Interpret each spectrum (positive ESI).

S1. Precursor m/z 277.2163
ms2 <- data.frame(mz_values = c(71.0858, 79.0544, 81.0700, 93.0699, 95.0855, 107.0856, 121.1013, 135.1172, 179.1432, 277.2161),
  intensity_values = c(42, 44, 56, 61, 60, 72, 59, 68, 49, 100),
  ann = c("C5H11+", "C6H7+ (C12H22O2 lost)", "C6H9+ (C12H20O2 lost)", "C7H9+ (C11H20O2 lost)", "C7H11+ (C11H18O2 lost)", "C8H11+ (C10H18O2 lost)", "C9H13+ (C9H16O2 lost)", "C10H15+ (C8H14O2 lost)", "C12H19O+ (C6H10O lost)", "C18H29O2+ precursor"))
Annotation: The ion is C18H29O2+. Retention 5.6 min.

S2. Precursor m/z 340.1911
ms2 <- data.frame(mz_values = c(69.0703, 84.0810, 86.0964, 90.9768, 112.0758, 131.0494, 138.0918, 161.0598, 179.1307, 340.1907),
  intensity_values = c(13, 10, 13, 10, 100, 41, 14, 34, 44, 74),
  ann = c("C5H9+", "C5H10N+", "C5H12N+", NA, "C6H10NO+", "C9H7O+", "C8H12NO+", "C10H9O2+ (C11H17NO lost)", "C11H17NO+•", "C21H26NO3+ precursor"))
Annotation: The ion is C21H26NO3+. Retention 5.4 min.

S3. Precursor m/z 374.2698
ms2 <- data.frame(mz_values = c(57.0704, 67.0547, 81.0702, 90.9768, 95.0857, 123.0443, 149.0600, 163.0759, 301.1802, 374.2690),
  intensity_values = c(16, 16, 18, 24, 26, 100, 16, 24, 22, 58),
  ann = c("C4H9+", "C5H7+", "C6H9+", NA, "C7H11+", "C7H7O2+", "C9H9O2+", "C10H11O2+", "C19H25O3+ (C4H11N lost)", "C23H36NO3+ precursor"))
Annotation: Ion C23H36NO3+, likely [M+H]+ of C23H35NO3; structure open. Retention 5.3 min.
Ranked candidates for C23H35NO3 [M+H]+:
  0.20 CC(C)CNC(=O)C=CC=CCCCCCCCCc1ccc(O)c(O)c1 (in silico)
  0.80 other

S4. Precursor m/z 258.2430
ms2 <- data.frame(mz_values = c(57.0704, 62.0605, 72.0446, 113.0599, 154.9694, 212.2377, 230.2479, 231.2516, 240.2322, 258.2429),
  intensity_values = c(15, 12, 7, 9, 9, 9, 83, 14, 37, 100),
  ann = c("C4H9+", "C2H8NO+ (C13H24O lost)", "C3H6NO+ (C12H26O lost)", "C6H9O2+ (C9H23N lost)", NA, "C14H30N+ (CH2O2 lost)", "C14H32NO+ (CO lost)", NA, "C15H30NO+ (H2O lost)", "C15H32NO2+ precursor"))
Annotation: Ion C15H32NO2+, likely [M+H]+ of C15H31NO2; structure open. Retention 5.4 min.
Ranked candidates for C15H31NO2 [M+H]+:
  0.20 CCCCCCCCCCCCN(C=O)CCO (in silico)
  0.80 other

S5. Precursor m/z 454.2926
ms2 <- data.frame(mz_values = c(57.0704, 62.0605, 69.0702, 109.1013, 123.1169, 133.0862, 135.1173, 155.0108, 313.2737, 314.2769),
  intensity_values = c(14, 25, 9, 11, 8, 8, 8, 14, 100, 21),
  ann = c("C4H9+", "C2H8NO+", "C5H9+", "C8H13+", "C9H15+", "C6H13O3+", "C10H15+", "C3H8O5P+", "C19H37O3+ (C2H8NO4P lost)", NA))
Annotation: Level 3: LPE 16:0 | C21H44NO7P | [M+H]+. Retention 5.2 min.

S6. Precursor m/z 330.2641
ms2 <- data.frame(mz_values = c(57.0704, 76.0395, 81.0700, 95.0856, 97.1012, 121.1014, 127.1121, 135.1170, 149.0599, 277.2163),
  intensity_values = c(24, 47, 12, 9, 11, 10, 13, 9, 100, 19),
  ann = c("C4H9+", "C2H6NO2+", "C6H9+", "C7H11+", "C7H13+", "C9H13+", "C8H15O+", "C10H15+ (C8H21NO4 lost)", "C9H9O2+ (C9H27NO2 lost)", "C18H29O2+ (2 H2O + NH3 lost)"))
Annotation: The ion is C18H36NO4+. Retention 5.6 min.

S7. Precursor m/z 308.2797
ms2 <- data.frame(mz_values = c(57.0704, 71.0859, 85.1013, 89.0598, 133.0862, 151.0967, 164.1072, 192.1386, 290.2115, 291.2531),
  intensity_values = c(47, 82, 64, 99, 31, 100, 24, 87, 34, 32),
  ann = c("C4H9+", "C5H11+", "C6H13+", NA, NA, "C6H15O4+ (C10H23N lost)", NA, NA, NA, "C16H35O4+ (NH3 lost)"))
Annotation: Ion C16H38NO4+, likely [M+NH4]+ of C16H34O4; structure open. Retention 5.2 min.
Ranked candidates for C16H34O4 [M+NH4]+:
  0.32 2-[2-(2-decoxyethoxy)ethoxy]ethanol, CCCCCCCCCCOCCOCCOCCO
  0.06 2-[2-[2-(7-methylnonoxy)ethoxy]ethoxy]ethanol, CCC(C)CCCCCCOCCOCCOCCO
  0.05 2-[2-[2-(8-methylnonoxy)ethoxy]ethoxy]ethanol, CC(C)CCCCCCCOCCOCCOCCO
  0.04 2-[2-[2-(3-methylnonoxy)ethoxy]ethoxy]ethanol, CCCCCCC(C)CCOCCOCCOCCO
  0.03 2-[2-[2-(2-methylnonoxy)ethoxy]ethoxy]ethanol, CCCCCCCC(C)COCCOCCOCCO
  0.50 other

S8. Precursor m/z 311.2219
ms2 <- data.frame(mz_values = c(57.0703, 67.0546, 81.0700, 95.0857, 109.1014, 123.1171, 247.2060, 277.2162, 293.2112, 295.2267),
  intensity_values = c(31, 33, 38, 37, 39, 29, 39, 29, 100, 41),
  ann = c("C4H9+", "C5H7+", "C6H9+", "C7H11+", "C8H13+", "C9H15+ (C9H16O4 lost)", "C17H27O+ (CH2O2 + H2O lost)", NA, "C18H29O3+ (H2O lost)", NA))
Annotation: The ion is C18H31O4+. Retention 5.2 min.

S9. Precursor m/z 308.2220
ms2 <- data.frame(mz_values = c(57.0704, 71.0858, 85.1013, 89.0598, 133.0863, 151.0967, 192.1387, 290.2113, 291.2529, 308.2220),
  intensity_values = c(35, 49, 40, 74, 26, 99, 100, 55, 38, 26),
  ann = c("C4H9+", "C5H11+", "C6H13+", NA, NA, NA, "C12H18NO+ (C6H12O2 lost)", "C18H28NO2+ (H2O lost)", NA, "C18H30NO3+ precursor"))
Annotation: The ion is C18H30NO3+. Retention 5.2 min.

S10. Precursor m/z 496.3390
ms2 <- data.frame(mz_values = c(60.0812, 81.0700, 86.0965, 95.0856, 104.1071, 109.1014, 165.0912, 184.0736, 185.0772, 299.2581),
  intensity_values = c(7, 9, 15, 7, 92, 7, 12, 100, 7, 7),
  ann = c("C3H10N+", "C6H9+", "C5H12N+", "C7H11+", "C5H14NO+", "C8H13+", "C10H13O2+", "C5H15NO4P+", NA, "C18H35O3+ (C6H16NO4P lost)"))
Annotation: Level 3: LPC 16:0 | C24H50NO7P | [M+H]+. Retention 5.3 min.

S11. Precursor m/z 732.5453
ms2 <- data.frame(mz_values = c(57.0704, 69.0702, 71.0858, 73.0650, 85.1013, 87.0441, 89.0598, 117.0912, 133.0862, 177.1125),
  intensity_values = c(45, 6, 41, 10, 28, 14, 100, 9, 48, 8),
  ann = c("C4H9+", "C5H9+", "C5H11+", "C4H9O+", "C6H13+", "C4H7O2+", "C4H9O2+", "C6H13O2+", "C6H13O3+", "C8H17O4+"))
Annotation: Ion C36H78NO13+, likely [M+NH4]+ of C36H74O13; structure open. Likely class: Organooxygen compounds. Retention 5.6 min.
Ranked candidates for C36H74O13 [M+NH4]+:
  0.46 CCCCCCCCCCCCOCCOCCOCCOCCOCCOCCOCCOCCOCCOCCOCCOCCO
  0.54 other

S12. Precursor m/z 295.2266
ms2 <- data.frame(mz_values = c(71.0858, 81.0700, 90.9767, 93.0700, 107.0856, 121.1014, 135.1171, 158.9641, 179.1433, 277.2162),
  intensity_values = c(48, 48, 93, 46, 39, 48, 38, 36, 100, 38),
  ann = c("C5H11+", "C6H9+", NA, "C7H9+", "C8H11+ (C10H20O3 lost)", "C9H13+ (C9H18O3 lost)", "C10H15+ (C8H16O3 lost)", NA, "C12H19O+ (C6H12O2 lost)", "C18H29O2+ (H2O lost)"))
Annotation: Ion C18H31O3+, likely [M+H]+ of C18H30O3; structure open. Retention 5.5 min.

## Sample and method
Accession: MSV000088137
